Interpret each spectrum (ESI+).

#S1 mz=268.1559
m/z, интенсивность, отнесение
250.144, 9999, C14H20NO3+ (H2O lost)
105.070, 3889, C8H9+ (C6H13NO4 lost)
134.097, 1344, C9H12N+ (C5H10O4 lost)
268.156, 399, precursor
232.133, 390, C14H18NO2+ (2 H2O lost)
222.132, 340, 
176.107, 289, C11H14NO+ (C3H8O3 lost)
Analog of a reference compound (OCC(O)C(O)C(O)C(CO)NCCc1ccccc1); mass difference -18.0106, -H2O. That gives C14H22NO4+. Suggests water lost: an anhydro form, or an in-source dehydration ion of the same compound. RT 154 s.

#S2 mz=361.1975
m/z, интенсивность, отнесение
200.128, 9999, C10H18NO3+ (C6H11NO4 lost)
307.165, 5009, C16H23N2O4+ (3 H2O lost)
325.176, 2759, C16H25N2O5+ (2 H2O lost)
343.187, 2700, C16H27N2O6+ (H2O lost)
164.107, 1631, C10H14NO+ (C6H15NO6 lost)
218.139, 1374, C10H20NO4+ (C6H9NO3 lost)
116.071, 1346, C5H10NO2+
182.118, 1047, C10H16NO2+ (C6H13NO5 lost)
229.155, 1006, C11H21N2O3+ (C5H8O4 lost)
361.195, 646, precursor
Likely formula C16H28N2O7 ([M+H]+, ion C16H29N2O7+). Likely class: Carboxylic acids and derivatives. Estimated probability 0.79. RT 167 s.

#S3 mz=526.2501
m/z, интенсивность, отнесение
202.144, 9999, C10H20NO3+
85.029, 4655, C4H5O2+
508.239, 3447, C22H38NO12+ (H2O lost)
220.154, 2098, C10H22NO4+
175.060, 1977, C7H11O5+
97.029, 1838, C5H5O2+
127.039, 1423, C6H7O3+
146.081, 1133, C6H12NO3+
115.039, 992, C5H7O3+
526.250, 930, precursor
Ion C22H40NO13+; neutral C22H39NO13, RDBE 4; structure open. RT 173 s.

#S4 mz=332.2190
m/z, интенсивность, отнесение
187.144, 9999, C9H19N2O2+ (C6H11NO3 lost)
215.139, 2051, C10H19N2O3+ (C5H11NO2 lost)
86.097, 1737, C5H12N+
101.071, 1284, C4H9N2O+
142.123, 594, C8H16NO+ (C7H14N2O4 lost)
143.118, 489, C7H15N2O+ (C8H15NO4 lost)
84.045, 220, 
84.081, 210, 
Likely formula C15H29N3O5 ([M+H]+, ion C15H30N3O5+). Likely class: Carboxylic acids and derivatives. Estimated probability 0.99. RT 166 s.
Possible structures for C15H29N3O5 [M+H]+ (probability): 0.16 Thr-Leu-Val, CC(C)CC(NC(=O)C(N)C(C)O)C(=O)NC(C(=O)O)C(C)C; 0.11 Thr-Ile-Val, CCC(C)C(NC(=O)C(N)C(C)O)C(=O)NC(C(=O)O)C(C)C; 0.73 something else

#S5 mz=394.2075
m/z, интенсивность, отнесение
202.144, 9999, C10H20NO3+ (C7H12O6 lost)
376.197, 7704, C17H30NO8+ (H2O lost)
97.029, 3432, C5H5O2+
157.050, 3083, C7H9O4+
115.039, 2522, C5H7O3+
220.154, 1434, C10H22NO4+ (C7H10O5 lost)
394.206, 1433, precursor
85.029, 1272, C4H5O2+
175.060, 1247, C7H11O5+
146.081, 691, C6H12NO3+
C17H32NO9+ fits the precursor and fragments; [M+H]+ of C17H31NO9. Structure not assigned. RT 154 s.

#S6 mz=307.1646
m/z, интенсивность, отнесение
289.155, 9999, C16H21N2O3+ (H2O lost)
271.144, 7909, C16H19N2O2+ (2 H2O lost)
307.165, 7582, precursor
105.070, 6152, C8H9+
86.097, 2993, C5H12N+
229.134, 2658, C14H17N2O+ (C2H6O3 lost)
259.144, 2575, C15H19N2O2+ (CH4O2 lost)
241.134, 2407, C15H17N2O+ (CH6O3 lost)
272.172, 1926, 
144.081, 963, C10H10N+ (C6H13NO4 lost)
Best ion formula, uncertain: C16H23N2O4+. Estimated probability 0.72. RT 163 s.

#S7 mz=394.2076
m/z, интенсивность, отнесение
202.144, 9999, C10H20NO3+ (C7H12O6 lost)
376.197, 8476, C17H30NO8+ (H2O lost)
97.029, 3650, C5H5O2+
157.050, 3557, C7H9O4+
115.039, 2744, C5H7O3+
146.081, 1776, C6H12NO3+
85.029, 1518, C4H5O2+
394.206, 1501, precursor
220.155, 1362, C10H22NO4+ (C7H10O5 lost)
175.060, 1340, C7H11O5+
Best formula C17H31NO9 as [M+H]+; not identified further. RT 160 s.

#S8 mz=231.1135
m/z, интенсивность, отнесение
231.113, 9999, precursor
144.045, 1994, C9H6NO+ (C4H9NO lost)
145.076, 1462, C9H9N2+ (C4H6O2 lost)
213.102, 1316, C13H13N2O+ (H2O lost)
87.045, 699, C4H7O2+ (C9H8N2 lost)
118.065, 470, C8H8N+ (C5H7NO2 lost)
170.096, 464, C12H12N+ (CH3NO2 lost)
86.097, 277, 
214.087, 238, C13H12NO2+ (NH3 lost)
114.055, 103, C5H8NO2+ (C8H7N lost)
Composition C13H15N2O2+; not identified further. Likely class: Indoles and derivatives. Estimated probability 0.99. RT 182 s.

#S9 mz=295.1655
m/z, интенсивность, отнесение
136.076, 9999, C8H10NO+ (C7H13NO3 lost)
150.078, 2064, 
86.097, 1853, C5H12N+
295.166, 1163, precursor
192.150, 710, 
119.049, 641, C8H7O+ (C7H16N2O3 lost)
91.055, 489, C7H7+
110.072, 404, 
121.065, 235, C8H9O+ (C7H14N2O3 lost)
132.102, 225, C6H14NO2+ (C9H9NO2 lost)
[M+H]+ of C15H22N2O4. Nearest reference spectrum H-Tyr-Leu-OH, c1cc(O)ccc1CC(N)C(=O)NC(CC(C)C)C(=O)O; the fit is partial, so an isomer is as likely. Alternative with the same formula: H-Tyr-Ile-OH (CCC(C)C(NC(=O)C(N)Cc1ccc(O)cc1)C(=O)O). (Organic acids and derivatives / Carboxylic acids and derivatives). RT 177 s.

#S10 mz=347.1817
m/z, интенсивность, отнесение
188.092, 9999, C8H14NO4+ (C7H13NO3 lost)
86.097, 2003, C5H12N+
301.176, 1747, C14H25N2O5+ (CH2O2 lost)
347.180, 1495, precursor
329.208, 1434, 
160.097, 1428, C7H14NO3+ (C8H13NO4 lost)
158.081, 1280, C7H12NO3+ (C8H15NO4 lost)
170.081, 1245, C8H12NO3+ (C7H15NO4 lost)
84.081, 1076, C5H10N+
311.196, 977, 
Likely formula C15H26N2O7 ([M+H]+, ion C15H27N2O7+). Likely class: Carboxylic acids and derivatives. Estimated probability 0.89. RT 181 s.

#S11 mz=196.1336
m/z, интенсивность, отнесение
196.133, 9999, precursor
126.055, 7450, C6H8NO2+ (C5H10 lost)
108.045, 7187, C6H6NO+ (C5H12O lost)
136.039, 222, 
150.091, 156, 
Composition C11H18NO2+; not identified further. Estimated probability 1.00. RT 152 s.

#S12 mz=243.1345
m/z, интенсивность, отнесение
197.129, 9999, C10H17N2O2+ (CH2O2 lost)
86.097, 9564, C5H12N+ (C6H7NO4 lost)
84.045, 7250, C4H6NO+ (C7H13NO3 lost)
132.102, 4821, C6H14NO2+ (C5H5NO2 lost)
129.066, 3918, C5H9N2O2+ (C6H10O2 lost)
243.134, 1162, precursor
169.134, 483, C9H17N2O+ (C2H2O3 lost)
225.125, 294, C11H17N2O3+ (H2O lost)
116.071, 242, C5H10NO2+ (C6H9NO2 lost)
141.066, 233, 
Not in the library, but it fragments like Pyroglutamylvaline (CC(C)C(NC(=O)C1CCC(=O)N1)C(=O)O) offset by +14.0157 = +CH2. So [M+H]+ of C11H18N2O4. Suggests one more CH2 (methylated form or homolog). The formula is firmer than the structure. RT 183 s.

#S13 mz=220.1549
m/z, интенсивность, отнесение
202.144, 9999, C10H20NO3+ (H2O lost)
220.154, 4174, precursor
142.123, 3042, C8H16NO+ (C2H6O3 lost)
88.040, 1842, C3H6NO2+ (C7H16O2 lost)
146.081, 1763, C6H12NO3+ (C4H10O lost)
184.133, 1341, C10H18NO2+ (2 H2O lost)
105.070, 593, C8H9+ (C2H13NO4 lost)
100.113, 493, C6H14N+ (C4H8O4 lost)
160.133, 471, C8H18NO2+ (C2H4O2 lost)
90.056, 470, C3H8NO2+ (C7H14O2 lost)
Composition C10H22NO4+; not identified further. Estimated probability 1.00. RT 154 s.

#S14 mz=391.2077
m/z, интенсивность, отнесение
307.165, 9999, C16H23N2O4+ (CH8O4 lost)
355.186, 9672, C17H27N2O6+ (2 H2O lost)
230.139, 5761, C11H20NO4+ (C6H11NO4 lost)
116.071, 2226, C5H10NO2+
164.107, 2016, C10H14NO+
373.197, 1948, C17H29N2O7+ (H2O lost)
229.155, 1566, C11H21N2O3+ (C6H10O5 lost)
212.128, 1483, C11H18NO3+ (C6H13NO5 lost)
391.207, 1136, precursor
86.097, 917, C5H12N+
Likely formula C17H30N2O8 ([M+H]+, ion C17H31N2O8+). Likely class: Carboxylic acids and derivatives. Estimated probability 0.99. RT 152 s.
Possible structures for C17H30N2O8 [M+H]+ (probability): 0.15 CC(C)CC(NCC(=O)C(O)C(O)C(O)CO)C(=O)N1CCCC1C(=O)O (in silico); 0.85 something else

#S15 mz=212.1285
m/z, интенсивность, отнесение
194.118, 9999, C11H16NO2+ (H2O lost)
212.128, 1825, precursor
124.040, 1044, C6H6NO2+ (C5H12O lost)
138.055, 320, 
152.071, 208, 
Likely formula C11H17NO3 ([M+H]+, ion C11H18NO3+). Estimated probability 0.97. RT 179 s.
Possible structures for C11H17NO3 [M+H]+ (probability): 0.16 isoproterenol, CC(C)NCC(O)c1ccc(O)c(O)c1; 0.84 something else

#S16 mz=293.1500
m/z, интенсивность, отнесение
144.081, 9999, C10H10N+ (C5H11NO4 lost)
185.107, 2436, C12H13N2+ (C3H8O4 lost)
275.139, 1258, C15H19N2O3+ (H2O lost)
293.150, 1003, precursor
258.112, 940, C15H16NO3+ (H2O + NH3 lost)
246.113, 835, C14H16NO3+ (CH5NO lost)
156.081, 490, C11H10N+ (C4H11NO4 lost)
132.081, 232, 
257.129, 220, 
Best ion formula, uncertain: C15H21N2O4+. Estimated probability 0.81. RT 154 s.

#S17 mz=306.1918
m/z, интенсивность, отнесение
288.181, 9999, C14H26NO5+ (H2O lost)
252.160, 7509, C14H22NO3+ (3 H2O lost)
270.170, 4563, C14H24NO4+ (2 H2O lost)
306.191, 3110, precursor
234.149, 1377, C14H20NO2+ (H8O4 lost)
174.149, 666, C9H20NO2+ (C5H8O4 lost)
186.149, 456, C10H20NO2+ (C4H8O4 lost)
156.138, 448, C9H18NO+ (C5H10O5 lost)
96.045, 418, C5H6NO+
216.159, 350, 
Likely formula C14H27NO6 ([M+H]+, ion C14H28NO6+). Estimated probability 0.90. RT 182 s.

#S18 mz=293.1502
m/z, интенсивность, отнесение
144.081, 9999, C10H10N+ (C5H11NO4 lost)
185.107, 2744, C12H13N2+ (C3H8O4 lost)
275.139, 1651, C15H19N2O3+ (H2O lost)
258.112, 1276, C15H16NO3+ (H2O + NH3 lost)
293.150, 1216, precursor
246.113, 1168, C14H16NO3+ (CH5NO lost)
156.081, 523, C11H10N+ (C4H11NO4 lost)
257.129, 298, 
228.102, 224, 
132.081, 216, 
Best ion formula, uncertain: C15H21N2O4+. Estimated probability 0.81. RT 159 s.

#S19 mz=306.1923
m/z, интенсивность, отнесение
288.181, 9999, C14H26NO5+ (H2O lost)
252.160, 5751, C14H22NO3+ (3 H2O lost)
306.191, 3972, precursor
270.170, 3901, C14H24NO4+ (2 H2O lost)
186.149, 1329, C10H20NO2+ (C4H8O4 lost)
234.149, 1025, C14H20NO2+ (H8O4 lost)
174.149, 948, 
168.138, 614, C10H18NO+ (C4H10O5 lost)
156.139, 522, C9H18NO+ (C5H10O5 lost)
216.160, 491, 
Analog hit: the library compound | CC(CO)NC(C=O)C(O)C(O)C(O)CO | [M+H]+ | delta +68.0626 | +C5H8. Ion C14H28NO6+, neutral C14H27NO6. The scaffold is a hypothesis. RT 176 s.

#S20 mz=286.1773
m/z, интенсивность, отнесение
116.071, 9999, C5H10NO2+ (C8H14N2O2 lost)
143.118, 4057, C7H15N2O+ (C6H9NO3 lost)
86.097, 2571, C5H12N+
114.092, 662, C6H12NO+ (C7H12N2O3 lost)
171.113, 638, C8H15N2O2+ (C5H9NO2 lost)
135.100, 422, 
84.081, 259, 
152.107, 218, 
Likely formula C13H23N3O4 ([M+H]+, ion C13H24N3O4+). Likely class: Carboxylic acids and derivatives. Estimated probability 0.96. RT 177 s.
Possible structures for C13H23N3O4 [M+H]+ (probability): 0.14 Gly-Leu-Pro, CC(C)CC(NC(=O)CN)C(=O)N1CCCC1C(=O)O; 0.09 Ala-Val-Pro, CC(N)C(=O)NC(C(=O)N1CCCC1C(=O)O)C(C)C; 0.06 Gly-Ile-Pro, CCC(C)C(NC(=O)CN)C(=O)N1CCCC1C(=O)O; 0.06 CC(C)CC(N)C(=O)NCC(=O)N1CCCC1C(=O)O; 0.03 Val-Ala-Pro, CC(NC(=O)C(N)C(C)C)C(=O)N1CCCC1C(=O)O; 0.62 something else

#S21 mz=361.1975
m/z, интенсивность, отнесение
200.128, 9999, C10H18NO3+ (C6H11NO4 lost)
307.165, 5932, C16H23N2O4+ (3 H2O lost)
325.176, 3776, C16H25N2O5+ (2 H2O lost)
343.187, 2409, C16H27N2O6+ (H2O lost)
164.107, 2054, C10H14NO+ (C6H15NO6 lost)
116.071, 1463, C5H10NO2+
218.139, 1225, C10H20NO4+ (C6H9NO3 lost)
229.155, 1072, C11H21N2O3+ (C5H8O4 lost)
182.118, 981, C10H16NO2+ (C6H13NO5 lost)
361.197, 724, precursor
Likely formula C16H28N2O7 ([M+H]+, ion C16H29N2O7+). Likely class: Carboxylic acids and derivatives. Estimated probability 0.79. RT 162 s.

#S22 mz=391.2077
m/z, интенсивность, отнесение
355.187, 9999, C17H27N2O6+ (2 H2O lost)
307.165, 6625, C16H23N2O4+ (CH8O4 lost)
230.139, 4338, C11H20NO4+ (C6H11NO4 lost)
212.128, 1806, C11H18NO3+ (C6H13NO5 lost)
116.071, 1791, C5H10NO2+
391.206, 1498, precursor
373.197, 1440, C17H29N2O7+ (H2O lost)
164.107, 1317, C10H14NO+
229.155, 1083, C11H21N2O3+ (C6H10O5 lost)
86.097, 1049, C5H12N+
Likely formula C17H30N2O8 ([M+H]+, ion C17H31N2O8+). Likely class: Carboxylic acids and derivatives. Estimated probability 0.98. RT 164 s.
Possible structures for C17H30N2O8 [M+H]+ (probability): 0.15 CC(C)CC(NCC(=O)C(O)C(O)C(O)CO)C(=O)N1CCCC1C(=O)O (in silico); 0.85 something else

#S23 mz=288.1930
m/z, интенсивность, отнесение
143.118, 9999, C7H15N2O+ (C6H11NO3 lost)
86.097, 3628, C5H12N+
129.102, 3132, C6H13N2O+ (C7H13NO3 lost)
171.113, 1966, C8H15N2O2+ (C5H11NO2 lost)
75.056, 1123, C2H7N2O+
118.087, 776, C5H12NO2+ (C8H14N2O2 lost)
157.097, 732, C7H13N2O2+ (C6H13NO2 lost)
132.102, 614, C6H14NO2+ (C7H12N2O2 lost)
157.134, 388, 
144.081, 366, 
Likely formula C13H25N3O4 ([M+H]+, ion C13H26N3O4+). Estimated probability 0.98. RT 168 s.
Possible structures for C13H25N3O4 [M+H]+ (probability): 0.23 Gly-Ile-Val, CCC(C)C(NC(=O)CN)C(=O)NC(C(=O)O)C(C)C; 0.07 Gly-Leu-Val, CC(C)CC(NC(=O)CN)C(=O)NC(C(=O)O)C(C)C; 0.70 something else

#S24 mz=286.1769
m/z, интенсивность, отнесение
116.071, 9999, C5H10NO2+ (C8H14N2O2 lost)
143.118, 4043, C7H15N2O+ (C6H9NO3 lost)
86.097, 2600, C5H12N+
171.113, 610, C8H15N2O2+ (C5H9NO2 lost)
75.056, 470, C2H7N2O+
173.092, 352, 
114.103, 350, 
245.186, 306, 
286.179, 278, precursor
269.150, 245, 
Likely formula C13H23N3O4 ([M+H]+, ion C13H24N3O4+). Likely class: Carboxylic acids and derivatives. Estimated probability 0.99. RT 158 s.

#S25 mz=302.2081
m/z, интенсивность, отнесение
143.118, 9999, C7H15N2O+ (C7H13NO3 lost)
171.113, 3713, C8H15N2O2+ (C6H13NO2 lost)
86.097, 1581, C5H12N+
132.102, 1004, C6H14NO2+ (C8H14N2O2 lost)
231.170, 354, 
116.071, 348, 
154.086, 280, 
302.212, 276, 
100.076, 224, 
Likely formula C14H27N3O4 ([M+H]+, ion C14H28N3O4+). Estimated probability 0.98. RT 178 s.
Possible structures for C14H27N3O4 [M+H]+ (probability): 0.09 Ala-Val-Leu, CC(C)CC(NC(=O)C(NC(=O)C(C)N)C(C)C)C(=O)O; 0.06 Ala-Val-Ile, CCC(C)C(NC(=O)C(NC(=O)C(C)N)C(C)C)C(=O)O; 0.85 something else

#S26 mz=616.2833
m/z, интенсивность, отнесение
202.144, 9999, C10H20NO3+
598.272, 4074, C32H38F2N3O6+ (H2O lost)
97.029, 3564, 
115.039, 2846, C5H7O3+
220.155, 1799, C10H22NO4+
133.050, 1704, C5H9O4+
466.228, 1639, 
85.029, 1525, C4H5O2+
334.186, 972, C15H28NO7+
616.278, 946, precursor
Formula C32H39F2N3O7 ([M+H]+), rings plus double bonds: 14. No structure assigned. RT 159 s.

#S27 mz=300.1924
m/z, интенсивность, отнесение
116.071, 9999, C5H10NO2+ (C9H16N2O2 lost)
157.134, 4174, C8H17N2O+ (C6H9NO3 lost)
86.097, 3486, C5H12N+
185.129, 1115, C9H17N2O2+ (C5H9NO2 lost)
89.060, 721, 
133.086, 399, 
283.175, 346, 
Likely formula C14H25N3O4 ([M+H]+, ion C14H26N3O4+). Estimated probability 0.99. RT 169 s.
Possible structures for C14H25N3O4 [M+H]+ (probability): 0.11 Ala-Ile-Pro, CCC(C)C(NC(=O)C(C)N)C(=O)N1CCCC1C(=O)O; 0.09 Ala-Leu-Pro, CC(C)CC(NC(=O)C(C)N)C(=O)N1CCCC1C(=O)O; 0.80 something else

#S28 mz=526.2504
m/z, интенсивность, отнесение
202.144, 9999, C10H20NO3+
508.239, 4460, C22H38NO12+ (H2O lost)
97.029, 3957, C5H5O2+
115.039, 2617, C5H7O3+
157.050, 2396, C7H9O4+
220.155, 2157, C10H22NO4+
85.029, 1677, C4H5O2+
526.250, 1428, precursor
175.060, 1343, C7H11O5+
376.197, 1082, C17H30NO8+ (C5H10O5 lost)
Best ion formula, uncertain: C22H40NO13+. This ion alone may not settle the call. Estimated probability 0.57. RT 161 s.

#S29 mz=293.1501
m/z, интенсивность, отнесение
144.081, 9999, C10H10N+ (C5H11NO4 lost)
185.107, 3025, C12H13N2+ (C3H8O4 lost)
275.139, 1689, C15H19N2O3+ (H2O lost)
258.112, 1372, C15H16NO3+ (H2O + NH3 lost)
293.150, 1212, precursor
246.113, 1196, C14H16NO3+ (CH5NO lost)
156.081, 567, C11H10N+ (C4H11NO4 lost)
257.129, 318, 
228.102, 258, 
158.097, 221, 
Best ion formula, uncertain: C15H21N2O4+. Estimated probability 0.81. RT 165 s.

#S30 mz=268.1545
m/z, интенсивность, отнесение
250.144, 9999, C14H20NO3+ (H2O lost)
105.070, 4609, C8H9+ (C6H13NO4 lost)
268.151, 1525, 
134.097, 1405, C9H12N+ (C5H10O4 lost)
208.133, 578, 
232.133, 376, C14H18NO2+ (2 H2O lost)
250.169, 329, 
176.107, 297, C11H14NO+ (C3H8O3 lost)
190.123, 267, 
250.180, 265, 
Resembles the [M+H]+ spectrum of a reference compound (OCC(O)C(O)C(O)C(CO)NCCc1ccccc1, m/z 286.1649); the precursor differs by -H2O. That gives C14H22NO4+. Most simply water lost: an anhydro form, or an in-source dehydration ion of the same compound, position undetermined. The scaffold is a hypothesis. RT 166 s.

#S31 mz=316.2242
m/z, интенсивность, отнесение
171.149, 9999, C9H19N2O+ (C6H11NO3 lost)
116.071, 5053, C5H10NO2+
199.144, 4592, C10H19N2O2+ (C5H11NO2 lost)
173.129, 3081, C8H17N2O2+ (C7H13NO2 lost)
86.097, 1957, C5H12N+
217.155, 1210, C10H21N2O3+ (C5H9NO lost)
199.181, 553, C11H23N2O+ (C4H7NO3 lost)
201.123, 520, C9H17N2O3+ (C6H13NO lost)
118.087, 333, 
87.056, 276, 
Likely formula C15H29N3O4 ([M+H]+, ion C15H30N3O4+). Estimated probability 0.98. RT 165 s.
Possible structures for C15H29N3O4 [M+H]+ (probability): 0.46 CC(C)C(N)C(=O)NC(C(=O)NC(C(=O)O)C(C)C)C(C)C; 0.54 something else

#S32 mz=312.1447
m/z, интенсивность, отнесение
294.134, 9999, C15H20NO5+ (H2O lost)
105.070, 6821, C8H9+
276.123, 5756, C15H18NO4+ (2 H2O lost)
312.145, 3100, precursor
133.050, 1806, C5H9O4+ (C10H13NO2 lost)
134.097, 1395, C9H12N+ (C6H10O6 lost)
200.107, 749, C13H14NO+ (C2H8O5 lost)
215.139, 659, 
111.044, 518, C6H7O2+
174.092, 356, 
Likely formula C15H21NO6 ([M+H]+, ion C15H22NO6+). Estimated probability 0.86. RT 169 s.

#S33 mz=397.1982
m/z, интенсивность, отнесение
343.166, 9999, C19H23N2O4+ (3 H2O lost)
150.092, 5151, C9H12NO+
186.113, 4826, C9H16NO3+
168.102, 1129, C9H14NO2+
152.107, 1024, C9H14NO+
379.187, 1009, C19H27N2O6+ (H2O lost)
361.176, 951, C19H25N2O5+ (2 H2O lost)
315.170, 875, C18H23N2O3+ (CH6O4 lost)
244.097, 862, 
397.200, 794, precursor
Likely formula C19H28N2O7 ([M+H]+, ion C19H29N2O7+). Likely class: Carboxylic acids and derivatives. Estimated probability 0.92. RT 181 s.

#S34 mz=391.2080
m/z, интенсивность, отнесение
355.187, 9999, C17H27N2O6+ (2 H2O lost)
307.165, 9398, C16H23N2O4+ (CH8O4 lost)
230.139, 6425, C11H20NO4+ (C6H11NO4 lost)
116.071, 2125, C5H10NO2+
164.107, 2019, C10H14NO+
373.197, 1915, C17H29N2O7+ (H2O lost)
212.128, 1515, C11H18NO3+ (C6H13NO5 lost)
229.155, 1496, C11H21N2O3+ (C6H10O5 lost)
391.207, 1316, precursor
86.097, 991, C5H12N+
Likely formula C17H30N2O8 ([M+H]+, ion C17H31N2O8+). Likely class: Carboxylic acids and derivatives. Estimated probability 0.99. RT 158 s.
Possible structures for C17H30N2O8 [M+H]+ (probability): 0.15 CC(C)CC(NCC(=O)C(O)C(O)C(O)CO)C(=O)N1CCCC1C(=O)O (in silico); 0.85 something else

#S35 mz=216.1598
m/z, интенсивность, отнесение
198.149, 9999, C11H20NO2+ (H2O lost)
216.160, 9384, precursor
180.138, 4917, C11H18NO+ (2 H2O lost)
135.117, 900, C10H15+ (CH7NO3 lost)
152.143, 816, C10H18N+ (CH2O2 + H2O lost)
98.061, 788, C5H8NO+ (C6H14O2 lost)
162.128, 710, C11H16N+ (3 H2O lost)
121.101, 621, C9H13+ (C2H9NO3 lost)
153.127, 520, C10H17O+ (CH5NO2 lost)
81.071, 502, C6H9+ (C5H13NO3 lost)
Likely formula C11H21NO3 ([M+H]+, ion C11H22NO3+). Estimated probability 0.92. RT 179 s.

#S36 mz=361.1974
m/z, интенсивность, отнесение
200.128, 9999, C10H18NO3+ (C6H11NO4 lost)
307.165, 5341, C16H23N2O4+ (3 H2O lost)
325.176, 3327, C16H25N2O5+ (2 H2O lost)
343.186, 2463, C16H27N2O6+ (H2O lost)
164.107, 1754, C10H14NO+ (C6H15NO6 lost)
218.139, 1423, C10H20NO4+ (C6H9NO3 lost)
116.071, 1301, C5H10NO2+
182.118, 962, C10H16NO2+ (C6H13NO5 lost)
229.155, 906, C11H21N2O3+ (C5H8O4 lost)
361.197, 637, precursor
Likely formula C16H28N2O7 ([M+H]+, ion C16H29N2O7+). Likely class: Carboxylic acids and derivatives. Estimated probability 0.79. RT 156 s.

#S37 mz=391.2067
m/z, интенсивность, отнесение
355.187, 9999, C17H27N2O6+ (2 H2O lost)
307.165, 4724, C16H23N2O4+ (CH8O4 lost)
230.139, 3938, C11H20NO4+ (C6H11NO4 lost)
212.128, 1946, C11H18NO3+ (C6H13NO5 lost)
116.071, 1648, C5H10NO2+
84.081, 1550, C5H10N+
373.197, 1302, C17H29N2O7+ (H2O lost)
242.102, 1090, C11H16NO5+ (C6H15NO3 lost)
164.107, 1007, C10H14NO+
391.204, 976, precursor
Likely formula C17H30N2O8 ([M+H]+, ion C17H31N2O8+). Estimated probability 0.97. RT 169 s.
Possible structures for C17H30N2O8 [M+H]+ (probability): 0.15 CC(C)CC(NCC(=O)C(O)C(O)C(O)CO)C(=O)N1CCCC1C(=O)O (in silico); 0.85 something else

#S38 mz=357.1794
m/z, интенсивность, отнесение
357.180, 9999, precursor
186.092, 2059, C12H12NO+ (C8H13NO3 lost)
84.081, 1811, C5H10N+
86.097, 1749, C5H12N+
164.071, 1250, C9H10NO2+ (C11H15NO2 lost)
116.071, 1032, C5H10NO2+
130.087, 970, C6H12NO2+
197.129, 635, C10H17N2O2+ (C10H8O2 lost)
315.171, 492, C18H23N2O3+ (C2H2O lost)
126.092, 418, C7H12NO+
Composition C20H25N2O4+; not identified further. Estimated probability 0.90. RT 179 s.

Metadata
Species: Mus musculus
Instrument: Q Exactive
Preparation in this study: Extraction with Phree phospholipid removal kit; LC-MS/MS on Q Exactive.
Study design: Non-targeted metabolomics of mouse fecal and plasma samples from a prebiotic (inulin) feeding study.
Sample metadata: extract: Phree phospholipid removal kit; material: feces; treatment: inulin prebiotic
Title: Plasma and Fecal Samples
Keywords: metabolomics, plasma
Repository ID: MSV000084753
